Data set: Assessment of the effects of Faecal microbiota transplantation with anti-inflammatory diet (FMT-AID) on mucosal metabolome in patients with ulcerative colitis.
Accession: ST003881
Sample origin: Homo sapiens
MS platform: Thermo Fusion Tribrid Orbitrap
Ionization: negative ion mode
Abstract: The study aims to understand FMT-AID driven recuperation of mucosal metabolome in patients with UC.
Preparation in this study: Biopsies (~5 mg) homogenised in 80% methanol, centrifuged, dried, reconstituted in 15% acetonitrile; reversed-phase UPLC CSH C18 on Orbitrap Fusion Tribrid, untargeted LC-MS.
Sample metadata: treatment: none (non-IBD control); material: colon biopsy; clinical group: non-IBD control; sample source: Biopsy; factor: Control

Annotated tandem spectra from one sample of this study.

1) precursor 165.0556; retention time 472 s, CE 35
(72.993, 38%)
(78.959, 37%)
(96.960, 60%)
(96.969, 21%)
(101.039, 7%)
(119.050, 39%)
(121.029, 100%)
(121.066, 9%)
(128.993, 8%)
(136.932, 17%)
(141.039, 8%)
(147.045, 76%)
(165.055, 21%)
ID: Composition C9H9O3-; not identified further. Class: Phenylpropanoic acids. (p = 1.00).
Peak assignments: 72.993 C2HO3- (C7H8 lost) | 101.039 C8H5- (CH2O2 + H2O lost) | 119.050 C8H7O- (CH2O2 lost) | 121.029 C7H5O2- (C2H4O lost) | 121.066 C8H9O- (CO2 lost) | 147.045 C9H7O2- (H2O lost) | 165.055 precursor

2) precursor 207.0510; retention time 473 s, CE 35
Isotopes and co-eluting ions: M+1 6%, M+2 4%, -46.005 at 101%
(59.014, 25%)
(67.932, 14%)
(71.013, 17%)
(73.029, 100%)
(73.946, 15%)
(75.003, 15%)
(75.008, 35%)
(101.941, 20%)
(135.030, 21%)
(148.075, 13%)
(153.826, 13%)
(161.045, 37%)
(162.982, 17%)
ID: Composition C7H11O7-; not identified further. (p = 0.99).
Peak assignments: 59.014 C2H3O2- | 71.013 C3H3O2- | 73.029 C3H5O2- | 75.008 C2H3O3- | 135.030 C4H7O5- (C3H4O2 lost) | 161.045 C6H9O5- (CH2O2 lost)

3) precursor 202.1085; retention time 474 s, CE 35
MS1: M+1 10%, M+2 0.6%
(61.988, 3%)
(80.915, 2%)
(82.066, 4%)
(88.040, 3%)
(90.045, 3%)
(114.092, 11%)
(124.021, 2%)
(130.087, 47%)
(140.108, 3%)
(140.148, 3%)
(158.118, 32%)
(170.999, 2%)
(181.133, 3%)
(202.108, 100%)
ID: Likely formula C9H17NO4 ([M-H]-, ion C9H16NO4-). Class: Carboxylic acids and derivatives. (p = 0.98).
Chance of each structure for C9H17NO4 [M-H]-: N-Lactoyl-leucine (N-Lac-Leu), CC(C)CC(NC(=O)C(C)O)C(=O)O 0.24 | N-Lactoyl-isoleucine (N-Lac-Ile), CCC(C)C(NC(=O)C(C)O)C(=O)O (in silico) 0.04 | not listed 0.72
Peak assignments: 82.066 C5H8N- | 88.040 C3H6NO2- | 114.092 C6H12NO- (C3H4O3 lost) | 130.087 C6H12NO2- (C3H4O2 lost) | 140.108 C8H14NO- (CH2O3 lost) | 158.118 C8H16NO2- (CO2 lost) | 202.108 precursor

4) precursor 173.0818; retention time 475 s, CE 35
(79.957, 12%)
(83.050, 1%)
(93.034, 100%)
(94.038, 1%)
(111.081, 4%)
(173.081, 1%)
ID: Composition C8H13O4-; not identified further. (p = 0.99).
Chance of each structure for C7H12O2 [M+HCOO]-: 3-Hexenyl formate, CCC=CCCOC=O 0.14 | not listed 0.86
Peak assignments: 93.034 C6H5O- (C2H8O3 lost) | 173.081 precursor

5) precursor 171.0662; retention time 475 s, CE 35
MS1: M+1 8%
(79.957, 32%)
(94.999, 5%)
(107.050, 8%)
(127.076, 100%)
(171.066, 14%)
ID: Likely formula C8H12O4 ([M-H]-, ion C8H11O4-). (p = 0.99).
Chance of each structure for C8H12O4 [M-H]-: 1,4-Cyclohexanedicarboxylic acid, O=C(O)C1CCC(C(=O)O)CC1 0.23 | 1,2-Cyclohexanedicarboxylic acid, O=C(O)C1CCCCC1C(=O)O 0.07 | 1,3-Cyclohexanedicarboxylic acid, O=C(O)C1CCCC(C(=O)O)C1 0.06 | cyclohexane-1,1-dicarboxylic acid, O=C(O)C1(C(=O)O)CCCCC1 0.03 | not listed 0.61
Peak assignments: 107.050 C7H7O- (CH2O2 + H2O lost) | 127.076 C7H11O2- (CO2 lost) | 171.066 precursor

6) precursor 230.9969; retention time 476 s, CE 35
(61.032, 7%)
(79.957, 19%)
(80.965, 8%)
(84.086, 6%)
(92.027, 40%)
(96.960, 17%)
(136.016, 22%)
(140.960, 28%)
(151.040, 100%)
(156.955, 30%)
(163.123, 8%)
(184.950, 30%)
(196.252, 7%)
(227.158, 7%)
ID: Likely formula C8H8O6S ([M-H]-, ion C8H7O6S-). (p = 0.97).
Chance of each structure for C8H8O6S [M-H]-: methyl-4-hydroxybenzoate O-sulfate, COC(=O)c1ccc(OS(=O)(=O)O)cc1 0.27 | Vanillin-4-sulfate, COc1cc(C=O)ccc1OS(=O)(=O)O 0.04 | COC(=O)c1cccc(OS(=O)(=O)O)c1 (in silico) 0.04 | not listed 0.65
Peak assignments: 80.965 HO3S- | 92.027 C6H4O-• | 96.960 HO4S- | 136.016 C7H4O3-• | 151.040 C8H7O3- (SO3 lost)

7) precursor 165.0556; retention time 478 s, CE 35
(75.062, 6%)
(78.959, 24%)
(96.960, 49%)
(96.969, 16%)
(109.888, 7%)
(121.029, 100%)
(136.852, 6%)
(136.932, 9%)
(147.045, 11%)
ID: Composition C9H9O3-; not identified further. (p = 1.00).
Peak assignments: 121.029 C7H5O2- (C2H4O lost) | 147.045 C9H7O2- (H2O lost)

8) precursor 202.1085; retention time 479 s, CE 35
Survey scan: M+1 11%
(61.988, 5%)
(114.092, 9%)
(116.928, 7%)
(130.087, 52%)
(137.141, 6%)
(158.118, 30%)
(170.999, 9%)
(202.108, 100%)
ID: Composition C9H16NO4-; not identified further. Class: Carboxylic acids and derivatives. (p = 1.00).
Peak assignments: 114.092 C6H12NO- (C3H4O3 lost) | 130.087 C6H12NO2- (C3H4O2 lost) | 158.118 C8H16NO2- (CO2 lost) | 202.108 precursor

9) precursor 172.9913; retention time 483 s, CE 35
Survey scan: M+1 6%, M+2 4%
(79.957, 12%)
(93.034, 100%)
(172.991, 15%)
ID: C6H6O4S, seen as [M-H]-; assigned to Phenylsulfate, O=S(=O)(O)Oc1ccccc1. Class: Organic sulfuric acids and derivatives. (p = 0.94).
Chance of each structure for C6H6O4S [M-H]-: Phenylsulfate, O=S(=O)(O)Oc1ccccc1 0.94 | not listed 0.06
Peak assignments: 93.034 C6H5O- from *Oc1ccccc1 | 172.991 precursor

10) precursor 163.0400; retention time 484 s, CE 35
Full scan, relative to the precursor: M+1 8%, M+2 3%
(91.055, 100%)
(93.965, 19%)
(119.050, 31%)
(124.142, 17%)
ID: Likely formula C9H8O3 ([M-H]-, ion C9H7O3-). (p = 0.90).
Chance of each structure for C9H8O3 [M-H]-: enol-phenylpyruvic acid, O=C(O)C(O)=Cc1ccccc1 0.11 | Cc1ccc(O)c2c1COC2=O 0.03 | Phenylpyruvic acid, O=C(O)C(=O)Cc1ccccc1 0.03 | not listed 0.83
Peak assignments: 91.055 C7H7- (C2O3 lost) | 119.050 C8H7O- (CO2 lost)

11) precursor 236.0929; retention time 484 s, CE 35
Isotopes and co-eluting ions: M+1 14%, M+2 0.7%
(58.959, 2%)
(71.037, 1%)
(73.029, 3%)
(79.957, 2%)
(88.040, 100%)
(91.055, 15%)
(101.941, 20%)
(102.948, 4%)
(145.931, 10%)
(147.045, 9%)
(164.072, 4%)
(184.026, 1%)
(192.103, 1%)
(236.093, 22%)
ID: Level 3: C12H15NO4 | [M-H]- | N-lactoyl-phenylalanine or isomer | CC(O)C(=O)NC(Cc1ccccc1)C(=O)O.
Peak assignments: 73.029 C3H5O2- | 88.040 C3H6NO2- | 91.055 C7H7- | 147.045 C9H7O2- (C3H7NO2 lost) | 164.072 C9H10NO2- (C3H4O2 lost) | 192.103 C11H14NO2- (CO2 lost) | 236.093 precursor

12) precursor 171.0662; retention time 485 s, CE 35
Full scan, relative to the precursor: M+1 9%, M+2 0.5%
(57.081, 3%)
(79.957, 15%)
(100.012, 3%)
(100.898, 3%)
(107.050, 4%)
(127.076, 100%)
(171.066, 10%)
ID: Likely formula C8H12O4 ([M-H]-, ion C8H11O4-). (p = 0.99).
Chance of each structure for C8H12O4 [M-H]-: 1,4-Cyclohexanedicarboxylic acid, O=C(O)C1CCC(C(=O)O)CC1 0.23 | 1,2-Cyclohexanedicarboxylic acid, O=C(O)C1CCCCC1C(=O)O 0.07 | 1,3-Cyclohexanedicarboxylic acid, O=C(O)C1CCCC(C(=O)O)C1 0.06 | cyclohexane-1,1-dicarboxylic acid, O=C(O)C1(C(=O)O)CCCCC1 0.03 | not listed 0.61
Peak assignments: 127.076 C7H11O2- (CO2 lost) | 171.066 precursor

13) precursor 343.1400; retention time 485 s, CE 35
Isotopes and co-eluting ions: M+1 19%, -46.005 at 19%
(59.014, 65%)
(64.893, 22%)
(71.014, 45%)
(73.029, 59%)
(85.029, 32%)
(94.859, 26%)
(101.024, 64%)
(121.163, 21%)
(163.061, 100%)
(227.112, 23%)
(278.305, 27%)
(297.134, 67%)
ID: Composition C16H23O8-; not identified further. (p = 1.00).
Peak assignments: 59.014 C2H3O2- | 71.014 C3H3O2- | 73.029 C3H5O2- | 85.029 C4H5O2- | 101.024 C4H5O3- | 163.061 C6H11O5- | 297.134 C15H21O6- (CH2O2 lost)

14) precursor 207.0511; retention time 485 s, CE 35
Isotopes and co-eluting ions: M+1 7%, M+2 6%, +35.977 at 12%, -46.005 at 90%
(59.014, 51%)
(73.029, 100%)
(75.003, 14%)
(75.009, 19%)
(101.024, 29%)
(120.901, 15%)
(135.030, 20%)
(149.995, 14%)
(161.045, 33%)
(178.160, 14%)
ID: Composition C7H11O7-; not identified further. (p = 1.00).
Peak assignments: 59.014 C2H3O2- | 73.029 C3H5O2- | 75.009 C2H3O3- | 101.024 C4H5O3- | 135.030 C4H7O5- (C3H4O2 lost) | 161.045 C6H9O5- (CH2O2 lost)

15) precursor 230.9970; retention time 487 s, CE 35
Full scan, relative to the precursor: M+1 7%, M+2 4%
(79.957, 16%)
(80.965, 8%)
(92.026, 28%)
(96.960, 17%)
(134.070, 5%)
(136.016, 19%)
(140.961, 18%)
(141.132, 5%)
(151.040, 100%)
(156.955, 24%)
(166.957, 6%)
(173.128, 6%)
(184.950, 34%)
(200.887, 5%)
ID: Likely formula C8H8O6S ([M-H]-, ion C8H7O6S-). (p = 0.98).
Chance of each structure for C8H8O6S [M-H]-: methyl-4-hydroxybenzoate O-sulfate, COC(=O)c1ccc(OS(=O)(=O)O)cc1 0.27 | Vanillin-4-sulfate, COc1cc(C=O)ccc1OS(=O)(=O)O 0.04 | COC(=O)c1cccc(OS(=O)(=O)O)c1 (in silico) 0.04 | not listed 0.65
Peak assignments: 80.965 HO3S- | 92.026 C6H4O-• | 96.960 HO4S- | 136.016 C7H4O3-• | 151.040 C8H7O3- (SO3 lost)

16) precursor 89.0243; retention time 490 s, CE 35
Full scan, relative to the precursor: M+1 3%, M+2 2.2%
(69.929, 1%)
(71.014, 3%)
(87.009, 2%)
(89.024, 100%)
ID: Composition C3H5O3-; not identified further. (p = 0.92).
Chance of each structure for C3H6O3 [M-H]-: Lactic acid, CC(O)C(=O)O 0.24 | 1,1-dihydroxypropan-2-one, CC(=O)C(O)O 0.04 | Dihydroxyacetone, O=C(CO)CO 0.04 | not listed 0.68
Peak assignments: 71.014 C3H3O2- (H2O lost) | 89.024 precursor

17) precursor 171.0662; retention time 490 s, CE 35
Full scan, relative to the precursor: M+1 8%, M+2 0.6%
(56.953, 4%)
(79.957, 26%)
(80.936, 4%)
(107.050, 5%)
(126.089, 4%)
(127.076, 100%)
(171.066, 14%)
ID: Likely formula C8H12O4 ([M-H]-, ion C8H11O4-). (p = 0.99).
Chance of each structure for C8H12O4 [M-H]-: 1,4-Cyclohexanedicarboxylic acid, O=C(O)C1CCC(C(=O)O)CC1 0.23 | 1,2-Cyclohexanedicarboxylic acid, O=C(O)C1CCCCC1C(=O)O 0.07 | 1,3-Cyclohexanedicarboxylic acid, O=C(O)C1CCCC(C(=O)O)C1 0.06 | cyclohexane-1,1-dicarboxylic acid, O=C(O)C1(C(=O)O)CCCCC1 0.03 | not listed 0.61
Peak assignments: 107.050 C7H7O- (CH2O2 + H2O lost) | 127.076 C7H11O2- (CO2 lost) | 171.066 precursor

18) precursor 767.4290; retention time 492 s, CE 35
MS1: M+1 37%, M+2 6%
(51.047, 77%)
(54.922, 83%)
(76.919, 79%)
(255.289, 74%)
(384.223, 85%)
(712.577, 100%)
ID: Unknown.

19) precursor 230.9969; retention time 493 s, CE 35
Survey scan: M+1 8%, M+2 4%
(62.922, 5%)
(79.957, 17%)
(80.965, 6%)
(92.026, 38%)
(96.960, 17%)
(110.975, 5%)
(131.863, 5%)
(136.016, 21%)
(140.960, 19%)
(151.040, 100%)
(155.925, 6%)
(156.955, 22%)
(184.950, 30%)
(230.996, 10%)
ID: Likely formula C8H8O6S ([M-H]-, ion C8H7O6S-). (p = 0.99).
Chance of each structure for C8H8O6S [M-H]-: methyl-4-hydroxybenzoate O-sulfate, COC(=O)c1ccc(OS(=O)(=O)O)cc1 0.27 | Vanillin-4-sulfate, COc1cc(C=O)ccc1OS(=O)(=O)O 0.04 | COC(=O)c1cccc(OS(=O)(=O)O)c1 (in silico) 0.04 | not listed 0.65
Peak assignments: 80.965 HO3S- | 92.026 C6H4O-• | 96.960 HO4S- | 110.975 CH3O4S- | 136.016 C7H4O3-• | 151.040 C8H7O3- (SO3 lost) | 230.996 precursor

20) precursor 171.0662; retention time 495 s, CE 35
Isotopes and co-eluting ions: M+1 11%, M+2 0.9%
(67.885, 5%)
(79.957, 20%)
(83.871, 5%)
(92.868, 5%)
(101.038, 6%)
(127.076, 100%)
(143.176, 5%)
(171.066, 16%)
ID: Likely formula C8H12O4 ([M-H]-, ion C8H11O4-). (p = 0.97).
Chance of each structure for C8H12O4 [M-H]-: 1,4-Cyclohexanedicarboxylic acid, O=C(O)C1CCC(C(=O)O)CC1 0.21 | not listed 0.79
Peak assignments: 127.076 C7H11O2- (CO2 lost) | 171.066 precursor

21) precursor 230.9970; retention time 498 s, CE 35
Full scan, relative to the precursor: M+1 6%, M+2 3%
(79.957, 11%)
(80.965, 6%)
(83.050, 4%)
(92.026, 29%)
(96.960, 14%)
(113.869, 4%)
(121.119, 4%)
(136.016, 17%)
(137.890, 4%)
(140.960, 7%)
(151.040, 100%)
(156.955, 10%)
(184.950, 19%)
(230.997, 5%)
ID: Likely formula C8H8O6S ([M-H]-, ion C8H7O6S-). (p = 0.99).
Chance of each structure for C8H8O6S [M-H]-: methyl-4-hydroxybenzoate O-sulfate, COC(=O)c1ccc(OS(=O)(=O)O)cc1 0.27 | Vanillin-4-sulfate, COc1cc(C=O)ccc1OS(=O)(=O)O 0.04 | COC(=O)c1cccc(OS(=O)(=O)O)c1 (in silico) 0.04 | not listed 0.65
Peak assignments: 80.965 HO3S- | 92.026 C6H4O-• | 96.960 HO4S- | 136.016 C7H4O3-• | 151.040 C8H7O3- (SO3 lost) | 230.997 precursor

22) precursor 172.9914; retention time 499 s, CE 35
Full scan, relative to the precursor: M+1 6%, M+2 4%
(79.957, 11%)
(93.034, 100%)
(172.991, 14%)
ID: C6H6O4S, seen as [M-H]-; assigned to Phenylsulfate, O=S(=O)(O)Oc1ccccc1. Class: Organic sulfuric acids and derivatives. (p = 0.94).
Chance of each structure for C6H6O4S [M-H]-: Phenylsulfate, O=S(=O)(O)Oc1ccccc1 0.94 | not listed 0.06
Peak assignments: 93.034 C6H5O- from *Oc1ccccc1 | 172.991 precursor

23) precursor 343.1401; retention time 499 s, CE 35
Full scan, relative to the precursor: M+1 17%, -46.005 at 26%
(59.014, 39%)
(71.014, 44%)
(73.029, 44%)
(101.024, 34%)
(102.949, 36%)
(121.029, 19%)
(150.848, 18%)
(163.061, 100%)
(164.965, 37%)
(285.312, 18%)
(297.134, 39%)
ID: Composition C16H23O8-; not identified further. (p = 1.00).
Peak assignments: 59.014 C2H3O2- | 71.014 C3H3O2- | 73.029 C3H5O2- | 101.024 C4H5O3- | 121.029 C7H5O2- | 163.061 C6H11O5- | 297.134 C15H21O6- (CH2O2 lost)

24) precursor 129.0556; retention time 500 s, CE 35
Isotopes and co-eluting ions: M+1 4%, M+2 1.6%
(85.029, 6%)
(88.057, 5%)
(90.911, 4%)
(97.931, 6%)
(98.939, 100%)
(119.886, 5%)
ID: Not annotated.

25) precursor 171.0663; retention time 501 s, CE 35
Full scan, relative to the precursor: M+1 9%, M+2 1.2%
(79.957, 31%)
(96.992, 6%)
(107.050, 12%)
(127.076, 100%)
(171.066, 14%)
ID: Likely formula C8H12O4 ([M-H]-, ion C8H11O4-). (p = 0.99).
Chance of each structure for C8H12O4 [M-H]-: 1,4-Cyclohexanedicarboxylic acid, O=C(O)C1CCC(C(=O)O)CC1 0.23 | 1,2-Cyclohexanedicarboxylic acid, O=C(O)C1CCCCC1C(=O)O 0.07 | 1,3-Cyclohexanedicarboxylic acid, O=C(O)C1CCCC(C(=O)O)C1 0.06 | cyclohexane-1,1-dicarboxylic acid, O=C(O)C1(C(=O)O)CCCCC1 0.03 | not listed 0.61
Peak assignments: 96.992 C4HO3- (C4H10O lost) | 107.050 C7H7O- (CH2O2 + H2O lost) | 127.076 C7H11O2- (CO2 lost) | 171.066 precursor

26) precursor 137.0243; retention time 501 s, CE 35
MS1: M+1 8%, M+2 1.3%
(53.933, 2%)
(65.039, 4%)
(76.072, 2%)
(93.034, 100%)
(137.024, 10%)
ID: Likely formula C7H6O3 ([M-H]-, ion C7H5O3-). (p = 0.91).
Chance of each structure for C7H6O3 [M-H]-: Salicylic acid, O=C(O)c1ccccc1O 0.39 | 4-Hydroxybenzoic acid, O=C(O)c1ccc(O)cc1 0.13 | 5-oxocyclohexa-1,3-diene-1-carboxylic acid, O=C1C=CC=C(C(=O)O)C1 0.04 | not listed 0.44
Peak assignments: 93.034 C6H5O- (CO2 lost) | 137.024 precursor

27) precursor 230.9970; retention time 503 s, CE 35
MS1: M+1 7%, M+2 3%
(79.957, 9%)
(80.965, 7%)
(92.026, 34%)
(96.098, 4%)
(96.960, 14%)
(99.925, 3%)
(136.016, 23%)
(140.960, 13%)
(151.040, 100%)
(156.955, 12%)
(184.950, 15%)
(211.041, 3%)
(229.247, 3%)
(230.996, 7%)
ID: Likely formula C8H8O6S ([M-H]-, ion C8H7O6S-). (p = 0.98).
Chance of each structure for C8H8O6S [M-H]-: methyl-4-hydroxybenzoate O-sulfate, COC(=O)c1ccc(OS(=O)(=O)O)cc1 0.27 | Vanillin-4-sulfate, COc1cc(C=O)ccc1OS(=O)(=O)O 0.04 | COC(=O)c1cccc(OS(=O)(=O)O)c1 (in silico) 0.04 | not listed 0.65
Peak assignments: 80.965 HO3S- | 92.026 C6H4O-• | 96.960 HO4S- | 136.016 C7H4O3-• | 151.040 C8H7O3- (SO3 lost) | 230.996 precursor

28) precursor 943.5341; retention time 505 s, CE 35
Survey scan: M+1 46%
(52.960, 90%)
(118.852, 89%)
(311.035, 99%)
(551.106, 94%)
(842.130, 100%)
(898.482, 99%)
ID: Unassigned.

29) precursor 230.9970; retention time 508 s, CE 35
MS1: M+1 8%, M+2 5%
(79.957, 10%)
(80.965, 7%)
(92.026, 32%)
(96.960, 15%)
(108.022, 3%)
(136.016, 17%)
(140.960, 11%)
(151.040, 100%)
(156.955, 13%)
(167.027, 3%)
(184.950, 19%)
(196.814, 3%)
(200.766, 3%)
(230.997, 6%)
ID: Likely formula C8H8O6S ([M-H]-, ion C8H7O6S-). (p = 0.99).
Chance of each structure for C8H8O6S [M-H]-: methyl-4-hydroxybenzoate O-sulfate, COC(=O)c1ccc(OS(=O)(=O)O)cc1 0.27 | Vanillin-4-sulfate, COc1cc(C=O)ccc1OS(=O)(=O)O 0.04 | COC(=O)c1cccc(OS(=O)(=O)O)c1 (in silico) 0.04 | not listed 0.65
Peak assignments: 80.965 HO3S- | 92.026 C6H4O-• | 96.960 HO4S- | 136.016 C7H4O3-• | 151.040 C8H7O3- (SO3 lost) | 230.997 precursor

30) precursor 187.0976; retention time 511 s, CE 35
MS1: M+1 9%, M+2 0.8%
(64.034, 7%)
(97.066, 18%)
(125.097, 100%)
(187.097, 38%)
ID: Likely formula C9H16O4 ([M-H]-, ion C9H15O4-). (p = 0.91).
Chance of each structure for C9H16O4 [M-H]-: Azelaic acid, O=C(O)CCCCCCCC(=O)O 0.41 | not listed 0.59
Peak assignments: 97.066 C6H9O- (C3H6O3 lost) | 125.097 C8H13O- (CH2O3 lost) | 187.097 precursor
